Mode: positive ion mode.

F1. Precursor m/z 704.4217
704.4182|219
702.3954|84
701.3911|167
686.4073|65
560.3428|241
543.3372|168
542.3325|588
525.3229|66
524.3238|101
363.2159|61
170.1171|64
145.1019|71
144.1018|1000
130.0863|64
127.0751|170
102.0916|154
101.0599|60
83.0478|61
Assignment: Likely formula C35H61NO13 ([M+H]+, ion C35H62NO13+). RT 3.4 min.

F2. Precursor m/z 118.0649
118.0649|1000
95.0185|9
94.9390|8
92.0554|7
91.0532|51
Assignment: The ion is C8H8N+. Possibly formed in the source. RT 3.2 min.

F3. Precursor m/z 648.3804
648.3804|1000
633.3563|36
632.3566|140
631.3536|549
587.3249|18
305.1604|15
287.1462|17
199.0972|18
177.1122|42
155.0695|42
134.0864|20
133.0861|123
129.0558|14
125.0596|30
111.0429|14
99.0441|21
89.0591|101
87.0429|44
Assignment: Likely formula C28H54O15 ([M+NH4]+, ion C28H58NO15+). RT 3.2 min.
Candidates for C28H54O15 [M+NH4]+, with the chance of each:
  OCCOCCOCCOCCOCCOCCOC1COC2C(OCCOCCOCCOCCOCCO)COC12 (in silico) 8%
  O=C(O)CCCCC(=O)OCCOCCOCCOCCOCCOCCOCCOCCOCCOCCOCCO 5%
  none of these 87%

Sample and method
Organism or sample type: Homo sapiens
Acquired on: maXis impact HD
Preparation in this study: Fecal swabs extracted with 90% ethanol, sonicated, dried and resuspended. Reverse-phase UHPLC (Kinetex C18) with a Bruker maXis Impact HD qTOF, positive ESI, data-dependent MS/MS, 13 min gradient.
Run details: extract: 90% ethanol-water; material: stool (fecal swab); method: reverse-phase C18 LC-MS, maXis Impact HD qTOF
Data set: American Gut Phase 1 - Metabolomics
Tags: human, stool, fecal, metabolome
Repository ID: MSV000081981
